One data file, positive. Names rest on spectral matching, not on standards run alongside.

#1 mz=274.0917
60.045 216 C2H6NO+
96.045 121 C5H6NO+
103.039 92 C4H7O3+
110.060 105 C6H8NO+
120.044 124 C7H6NO+
121.029 999 C7H5O2+
123.044 91 C7H7O2+
150.055 121 C8H8NO2+
151.039 172 C8H7O3+
166.050 126 C8H8NO3+
167.034 650 C8H7O4+
179.034 160 C9H7O4+ loss of C2H9NO3
196.060 193 C9H10NO4+ loss of C2H6O3
197.045 397 C9H9O5+ loss of C2H7NO2
214.071 144 C9H12NO5+ loss of C2H4O2
215.055 123 C9H11O6+ loss of C2H5NO
256.081 103 C11H14NO6+ loss of H2O
274.092 510 precursor
Result: The ion is C11H16NO7+. Class: Organooxygen compounds. (p = 1.00). RT = 14.1 min

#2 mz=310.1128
60.045 163 C2H6NO+
68.050 113 C4H6N+
84.045 161 C4H6NO+
112.040 192 C5H6NO2+
121.028 456 C7H5O2+
130.050 160 C5H8NO3+
154.050 126 C7H8NO3+
167.034 405 C8H7O4+
172.061 142 C7H10NO4+
196.061 125 C9H10NO4+
197.044 259 C9H9O5+
215.055 110 C9H11O6+ loss of C2H9NO3
232.081 171 C9H14NO6+ loss of C2H6O3
250.092 144
256.081 130 C11H14NO6+ loss of 3 H2O
270.280 177
274.092 999 C11H16NO7+ loss of 2 H2O
292.102 309
Result: N-acetylneuraminate, C11H19NO9, [M+H]+, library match (level 2). SMILES CC(=O)NC1C(O)CC(O)(C(=O)O)OC1C(O)C(O)CO The isomer Aceneuramic acid (CC(=O)NC(C(O)CC(=O)C(=O)O)C(O)C(O)C(O)CO) fits about as well. RT = 14.1 min

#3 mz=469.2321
55.055 17 C4H7+
57.034 33 C3H5O+
59.050 17 C3H7O+
67.055 101 C5H7+
69.071 17 C5H9+
79.055 33 C6H7+
81.070 90 C6H9+
83.086 21 C6H11+
91.055 29 C7H7+
93.070 58 C7H9+
95.086 88 C7H11+
105.071 15 C8H9+
109.102 31 C8H13+
134.982 356 CH5NaO4P+
335.257 113 C19H36NaO3+
357.240 28
385.913 16
469.232 999 precursor
Result: C22H39NaO7P+; most likely C22H39O7P as [M+Na]+. No structure assigned. (p = 0.93). RT = 14.2 min

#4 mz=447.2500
57.034 86 C3H5O+
67.055 261 C5H7+
79.055 130 C6H7+
81.070 218 C6H9+
91.055 81 C7H7+
93.070 140 C7H9+
95.086 216 C7H11+
107.086 96 C8H11+
109.102 98 C8H13+
113.000 446 CH6O4P+
121.101 84 C9H13+
169.026 207 C4H10O5P+
187.037 79 C4H12O6P+
261.221 153 C18H29O+
335.258 999 C21H35O3+
336.262 97
429.240 150 C22H38O6P+ loss of H2O
447.251 130 precursor
Result: C22H40O7P+; most likely C22H39O7P as [M+H]+. No structure assigned. Class: Glycerophospholipids. (p = 0.97). RT = 14.2 min.
Chance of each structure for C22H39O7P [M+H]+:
  CCC=CCC=CCC=CCCCCCCCC(=O)OCC(O)COP(=O)(O)OC (in silico): 11%
  CCC=CCC=CCC=CCCCCCCCC(=O)OC(CO)COP(=O)(O)OC (in silico): 4%
  not listed: 85%

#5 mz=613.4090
67.055 162 C5H7+
79.055 149 C6H7+
81.070 226 C6H9+
91.054 162 C7H7+
93.070 189 C7H9+
95.086 121 C7H11+
105.070 145 C8H9+
107.086 121 C8H11+
131.085 134 C10H11+
133.101 138 C10H13+
145.101 159 C11H13+
247.168 185
265.180 143 C16H25O3+
275.200 516 C18H27O2+
321.206 221 C19H29O4+
349.237 170
595.399 396 C37H55O6+ loss of H2O
613.408 999 precursor
Result: Precursor ion composition C37H57O7+; no structure assigned. RT = 14.2 min

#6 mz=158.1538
57.034 66 C3H5O+
57.071 133 C4H9+
58.066 17 C3H8N+
70.066 20 C4H8N+ loss of C5H12O
72.045 166 C3H6NO+ loss of C6H14
74.097 76 C4H12N+ loss of C5H8O
76.934 39
88.076 37 C4H10NO+ loss of C5H10
94.944 14
100.076 61 C5H10NO+ loss of C4H10
102.092 262 C5H12NO+ loss of C4H8
112.076 36
114.055 43
116.071 38
117.102 139
117.960 103
135.970 38
158.154 999 precursor
Result: C9H20NO+; most likely C9H19NO as [M+H]+. No structure assigned. (p = 0.96). RT = 14.2 min.
Chance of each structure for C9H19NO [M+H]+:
  isovaleryl diethylamide, CCN(CC)C(=O)CC(C)C: 8%
  N,N-diethylpentanamide, CCCCC(=O)N(CC)CC: 4%
  N-(2-methylpropyl)pentanamide, CCCCC(=O)NCC(C)C: 3%
  not listed: 85%

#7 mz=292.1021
60.045 288 C2H6NO+
84.045 113 C4H6NO+
98.985 332
103.039 203 C4H7O3+
112.040 216 C5H6NO2+
121.029 719 C7H5O2+
151.039 99 C8H7O3+
154.050 116 C7H8NO3+
167.034 511 C8H7O4+
172.061 114 C7H10NO4+
179.033 190
196.061 223 C9H10NO4+ loss of C2H8O4
197.045 362 C9H9O5+ loss of C2H9NO3
214.071 253 C9H12NO5+ loss of C2H6O3
232.082 385 C9H14NO6+ loss of C2H4O2
250.092 115 C9H16NO7+ loss of C2H2O
274.092 847 C11H16NO7+ loss of H2O
292.102 999 precursor
Result: The ion is C11H18NO8+. (p = 1.00). RT = 14.3 min

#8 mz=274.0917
60.045 235 C2H6NO+
96.045 82 C5H6NO+
110.060 94 C6H8NO+
121.029 999 C7H5O2+
122.060 86 C7H8NO+
150.055 150 C8H8NO2+
151.039 132 C8H7O3+
166.050 102 C8H8NO3+
167.034 635 C8H7O4+
178.050 107 C9H8NO3+ loss of C2H8O4
179.034 236 C9H7O4+ loss of C2H9NO3
196.060 187 C9H10NO4+ loss of C2H6O3
197.045 468 C9H9O5+ loss of C2H7NO2
214.071 129 C9H12NO5+ loss of C2H4O2
215.055 99 C9H11O6+ loss of C2H5NO
232.082 108 C9H14NO6+ loss of C2H2O
256.082 108 C11H14NO6+ loss of H2O
274.092 599 precursor
Result: The ion is C11H16NO7+. (p = 1.00). RT = 14.3 min

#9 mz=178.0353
55.055 223 C4H7+
71.991 283 C2H2NS+
88.022 105
94.066 29
95.086 30
114.037 999 C5H8NS+ (*CCCCN=C=S)
115.041 36
118.069 31 C5H12NS+ loss of COS
119.053 121 C5H11OS+ (*CCCC[S+](C)[O-])
121.101 35
136.022 41
155.974 63
178.036 64 precursor
Result: Putatively sulforaphane (C6H11NOS2, [M+H]+): C[S+]([O-])CCCCN=C=S. RT = 14.3 min

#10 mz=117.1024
58.066 30
59.074 37
70.066 56 C4H8N+ loss of CH5NO
72.045 576 C3H6NO+ loss of C2H7N
72.081 67 C4H10N+ loss of CH3NO
74.061 50 C3H8NO+ loss of C2H5N
74.097 999 C4H12N+ loss of HNCO
75.064 58
75.100 25
86.097 81
88.076 52 C4H10NO+ loss of CH3N
100.076 610 C5H10NO+ loss of NH3
101.079 28
117.102 309 precursor
Result: The ion is C5H13N2O+. Class: Organic carbonic acids and derivatives. (p = 1.00). RT = 14.4 min

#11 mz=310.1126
60.045 191 C2H6NO+
68.050 149 C4H6N+
84.045 141 C4H6NO+
112.040 181 C5H6NO2+
121.029 386 C7H5O2+
130.050 163 C5H8NO3+
154.050 116 C7H8NO3+
167.034 310 C8H7O4+
172.061 146 C7H10NO4+
179.034 129 C9H7O4+
196.060 103 C9H10NO4+
197.044 227 C9H9O5+
214.071 142 C9H12NO5+ loss of C2H8O4
232.082 147 C9H14NO6+ loss of C2H6O3
256.082 132 C11H14NO6+ loss of 3 H2O
274.092 999 C11H16NO7+ loss of 2 H2O
275.097 106
292.103 313 C11H18NO8+ loss of H2O
Result: C11H19NO9, seen as [M+H]+. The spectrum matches N-acetylneuraminate, CC(=O)NC1C(O)CC(O)(C(=O)O)OC1C(O)C(O)CO (MSI level 2). The spectrum does not separate it from Aceneuramic acid (CC(=O)NC(C(O)CC(=O)C(=O)O)C(O)C(O)C(O)CO). RT = 14.4 min

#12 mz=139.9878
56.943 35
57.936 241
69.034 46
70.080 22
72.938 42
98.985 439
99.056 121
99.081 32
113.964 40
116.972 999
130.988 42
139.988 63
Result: No annotation. RT = 14.4 min

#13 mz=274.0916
60.045 240 C2H6NO+
110.061 91 C6H8NO+
120.045 108 C7H6NO+
121.029 999 C7H5O2+
123.044 89 C7H7O2+
150.055 109 C8H8NO2+
151.039 164 C8H7O3+
166.050 97 C8H8NO3+
167.034 501 C8H7O4+
178.050 90 C9H8NO3+ loss of C2H8O4
179.034 171 C9H7O4+ loss of C2H9NO3
196.060 151 C9H10NO4+ loss of C2H6O3
197.044 365 C9H9O5+ loss of C2H7NO2
214.071 131 C9H12NO5+ loss of C2H4O2
215.055 117 C9H11O6+ loss of C2H5NO
232.081 90 C9H14NO6+ loss of C2H2O
256.081 123 C11H14NO6+ loss of H2O
274.092 496 precursor
Result: The ion is C11H16NO7+. Class: Organooxygen compounds. (p = 1.00). RT = 14.5 min

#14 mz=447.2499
57.034 100 C3H5O+
67.055 248 C5H7+
79.055 155 C6H7+
81.070 279 C6H9+
93.070 205 C7H9+
95.086 196 C7H11+
107.086 99 C8H11+
109.102 107 C8H13+
113.000 999 CH6O4P+
119.086 103 C9H11+
169.026 835 C4H10O5P+
187.036 149 C4H12O6P+
243.209 157
261.221 387 C18H29O+
335.258 946 C21H35O3+
336.261 113
429.240 683 C22H38O6P+ loss of H2O
447.249 299 precursor
Result: C22H40O7P+; most likely C22H39O7P as [M+H]+. No structure assigned. (p = 0.96). RT = 14.6 min.
Chance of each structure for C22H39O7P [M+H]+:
  CCC=CCC=CCC=CCCCCCCCC(=O)OCC(O)COP(=O)(O)OC (in silico): 11%
  CCC=CCC=CCC=CCCCCCCCC(=O)OC(CO)COP(=O)(O)OC (in silico): 4%
  not listed: 85%

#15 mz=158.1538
57.034 42 C3H5O+
57.071 117 C4H9+
58.066 13 C3H8N+
70.066 15 C4H8N+ loss of C5H12O
72.045 121 C3H6NO+ loss of C6H14
74.097 99 C4H12N+ loss of C5H8O
76.933 61
88.076 15 C4H10NO+ loss of C5H10
94.944 13
100.076 70 C5H10NO+ loss of C4H10
102.092 271 C5H12NO+ loss of C4H8
112.076 27
114.055 40
115.965 16
117.102 176
117.960 97
135.970 37
158.154 999 precursor
Result: C9H20NO+; most likely C9H19NO as [M+H]+. No structure assigned. (p = 0.97). RT = 14.6 min.
Chance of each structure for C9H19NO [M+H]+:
  isovaleryl diethylamide, CCN(CC)C(=O)CC(C)C: 9%
  N,N-diethylpentanamide, CCCCC(=O)N(CC)CC: 4%
  N-(2-methylpropyl)pentanamide, CCCCC(=O)NCC(C)C: 3%
  not listed: 84%

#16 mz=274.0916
60.045 219 C2H6NO+
94.066 55 C6H8N+
96.045 113 C5H6NO+
110.060 55 C6H8NO+
121.029 999 C7H5O2+
122.060 104 C7H8NO+
150.056 146 C8H8NO2+
151.039 197 C8H7O3+
166.050 139 C8H8NO3+
167.034 493 C8H7O4+
172.060 119 C7H10NO4+
179.033 217 C9H7O4+ loss of C2H9NO3
196.061 169 C9H10NO4+ loss of C2H6O3
197.045 455 C9H9O5+ loss of C2H7NO2
214.071 130 C9H12NO5+ loss of C2H4O2
215.055 111 C9H11O6+ loss of C2H5NO
256.081 57
274.092 638 precursor
Result: The ion is C11H16NO7+. (p = 1.00). RT = 14.7 min

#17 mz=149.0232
55.055 13
64.928 31
65.039 111 C5H5+ loss of C3O3
86.007 76
89.060 31
93.015 23
93.034 40 C6H5O+ loss of C2O2
95.012 12
107.071 12
109.023 22
111.044 35
111.969 13
121.029 255 C7H5O2+ loss of CO
121.040 46
122.032 19
123.964 58
124.968 49
149.023 999 precursor
Result: The ion is C8H5O3+. (p = 1.00). RT = 14.8 min

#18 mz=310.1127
60.045 190 C2H6NO+
68.050 169 C4H6N+
84.045 150 C4H6NO+
112.039 211 C5H6NO2+
121.029 511 C7H5O2+
126.055 103 C6H8NO2+
130.050 209 C5H8NO3+
151.039 142 C8H7O3+
154.050 111 C7H8NO3+
167.034 449 C8H7O4+
172.061 107 C7H10NO4+
179.034 149 C9H7O4+
196.061 149 C9H10NO4+
197.044 252 C9H9O5+
214.071 129 C9H12NO5+ loss of C2H8O4
232.081 169 C9H14NO6+ loss of C2H6O3
274.092 999 C11H16NO7+ loss of 2 H2O
292.101 258
Result: [M+H]+ of N-acetylneuraminate (C11H19NO9); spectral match. CC(=O)NC1C(O)CC(O)(C(=O)O)OC1C(O)C(O)CO Ambiguous: Aceneuramic acid (CC(=O)NC(C(O)CC(=O)C(=O)O)C(O)C(O)C(O)CO) fits too. RT = 14.8 min

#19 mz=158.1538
57.034 29 C3H5O+
57.071 117 C4H9+
58.066 17 C3H8N+
72.045 114 C3H6NO+ loss of C6H14
74.097 75 C4H12N+ loss of C5H8O
76.934 50
88.076 15 C4H10NO+ loss of C5H10
94.944 11
100.076 83 C5H10NO+ loss of C4H10
102.092 263 C5H12NO+ loss of C4H8
114.055 16
115.964 15
116.107 14 C6H14NO+ loss of C3H6
117.103 167
117.960 99
133.975 10
135.970 34
158.154 999 precursor
Result: C9H20NO+; most likely C9H19NO as [M+H]+. No structure assigned. (p = 0.98). RT = 14.8 min.
Chance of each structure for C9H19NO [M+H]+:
  isovaleryl diethylamide, CCN(CC)C(=O)CC(C)C: 9%
  N,N-diethylpentanamide, CCCCC(=O)N(CC)CC: 4%
  N-(2-methylpropyl)pentanamide, CCCCC(=O)NCC(C)C: 3%
  not listed: 84%

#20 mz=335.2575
55.055 89 C4H7+
57.034 78 C3H5O+
67.055 245 C5H7+
69.070 72 C5H9+
79.055 98 C6H7+
81.070 273 C6H9+
83.086 30 C6H11+
91.055 58 C7H7+
93.070 148 C7H9+
95.086 201 C7H11+
105.070 59 C8H9+
107.086 86 C8H11+
109.101 68 C8H13+
121.101 77 C9H13+
135.117 48 C10H15+
261.221 30
317.246 29
335.258 999 precursor
Result: The ion is C21H35O3+. (p = 1.00). RT = 14.9 min

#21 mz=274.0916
60.045 193 C2H6NO+
95.050 69 C6H7O+
110.060 133 C6H8NO+
120.045 147 C7H6NO+
121.029 999 C7H5O2+
122.060 67 C7H8NO+
123.044 107 C7H7O2+
151.039 154 C8H7O3+
154.050 71 C7H8NO3+
166.050 64 C8H8NO3+
167.034 533 C8H7O4+
172.061 67 C7H10NO4+
179.034 211 C9H7O4+ loss of C2H9NO3
196.061 146 C9H10NO4+ loss of C2H6O3
197.044 345 C9H9O5+ loss of C2H7NO2
214.072 72 C9H12NO5+ loss of C2H4O2
215.055 77 C9H11O6+ loss of C2H5NO
274.092 616 precursor
Result: The ion is C11H16NO7+. Class: Organooxygen compounds. (p = 1.00). RT = 14.9 min

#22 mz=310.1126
60.045 151 C2H6NO+
68.050 63 C4H6N+
84.045 112 C4H6NO+
112.040 126 C5H6NO2+
121.029 383 C7H5O2+
130.050 89 C5H8NO3+
136.039 101 C7H6NO2+
151.039 115 C8H7O3+
167.034 350 C8H7O4+
179.034 58 C9H7O4+
196.061 114 C9H10NO4+
197.045 250 C9H9O5+
214.071 108 C9H12NO5+ loss of C2H8O4
215.055 58 C9H11O6+ loss of C2H9NO3
232.082 143 C9H14NO6+ loss of C2H6O3
256.081 65 C11H14NO6+ loss of 3 H2O
274.092 999 C11H16NO7+ loss of 2 H2O
292.103 269 C11H18NO8+ loss of H2O
Result: [M+H]+, C11H19NO9, C1(C(O)C(O)CO)OC(O)(C(=O)O)CC(O)C1NC(C)=O, N-acetylneuraminate [level 2] Could also be Aceneuramic acid (CC(=O)NC(C(O)CC(=O)C(=O)O)C(O)C(O)C(O)CO). RT = 15.0 min

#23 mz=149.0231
64.928 65
65.039 127 C5H5+ loss of C3O3
84.045 13
86.007 108
89.060 17
93.014 12
93.034 44 C6H5O+ loss of C2O2
109.023 34
109.076 9
111.044 17
111.969 37
112.922 10
121.029 266 C7H5O2+ loss of CO
121.039 38
123.965 85
124.968 53
129.979 15
149.023 999 precursor
Result: The ion is C8H5O3+. (p = 1.00). RT = 15.1 min

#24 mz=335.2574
54.060 30
55.055 75 C4H7+
57.034 40 C3H5O+
67.055 272 C5H7+
79.055 63 C6H7+
81.070 299 C6H9+
93.070 181 C7H9+
95.086 203 C7H11+
107.086 60 C8H11+
109.102 44 C8H13+
119.086 60 C9H11+
121.101 56 C9H13+
135.117 61 C10H15+
145.101 49 C11H13+
173.926 39
261.742 47
276.159 48
335.258 999 precursor
Result: The ion is C21H35O3+. (p = 1.00). RT = 15.1 min

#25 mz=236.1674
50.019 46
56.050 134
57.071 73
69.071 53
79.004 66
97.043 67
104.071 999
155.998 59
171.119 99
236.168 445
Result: Unknown. RT = 15.2 min

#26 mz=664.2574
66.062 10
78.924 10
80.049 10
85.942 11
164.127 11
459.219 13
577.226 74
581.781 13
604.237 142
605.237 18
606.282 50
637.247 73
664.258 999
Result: Unassigned. RT = 15.2 min

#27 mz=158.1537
57.034 14 C3H5O+
57.071 132 C4H9+
70.030 9
70.066 11 C4H8N+ loss of C5H12O
72.045 121 C3H6NO+ loss of C6H14
74.097 110 C4H12N+ loss of C5H8O
76.933 42
88.076 33 C4H10NO+ loss of C5H10
100.076 76 C5H10NO+ loss of C4H10
102.092 268 C5H12NO+ loss of C4H8
114.055 44
114.066 9
116.107 10
117.102 200
117.960 84
135.970 39
135.980 9
158.154 999 precursor
Result: C9H20NO+; most likely C9H19NO as [M+H]+. No structure assigned. (p = 0.99). RT = 15.3 min.
Chance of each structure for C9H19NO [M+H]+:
  isovaleryl diethylamide, CCN(CC)C(=O)CC(C)C: 9%
  N,N-diethylpentanamide, CCCCC(=O)N(CC)CC: 4%
  N-(2-methylpropyl)pentanamide, CCCCC(=O)NCC(C)C: 3%
  not listed: 84%

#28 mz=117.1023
70.066 23
72.045 586 C3H6NO+ loss of C2H7N
72.081 25
74.061 34
74.097 999 C4H12N+ loss of HNCO
75.064 54
75.100 26
86.097 61
100.076 624 C5H10NO+ loss of NH3
117.102 324 precursor
Result: The ion is C5H13N2O+. (p = 1.00). RT = 15.3 min

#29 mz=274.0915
60.045 124 C2H6NO+
96.045 79 C5H6NO+
103.040 81 C4H7O3+
110.060 79 C6H8NO+
120.045 102 C7H6NO+
121.029 999 C7H5O2+
150.055 137 C8H8NO2+
151.039 163 C8H7O3+
166.050 83 C8H8NO3+
167.034 559 C8H7O4+
172.062 82 C7H10NO4+
178.051 106 C9H8NO3+ loss of C2H8O4
179.034 125 C9H7O4+ loss of C2H9NO3
196.061 153 C9H10NO4+ loss of C2H6O3
197.044 518 C9H9O5+ loss of C2H7NO2
214.070 83
215.055 102
274.092 567 precursor
Result: The ion is C11H16NO7+. (p = 1.00). RT = 15.3 min

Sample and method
Run type: pooled QC
Dataset: MetaboLights MTBLS1550 - GNPS Metabolomics analysis identifies metabolites associated with systemic acquired resistance in Arabidopsis
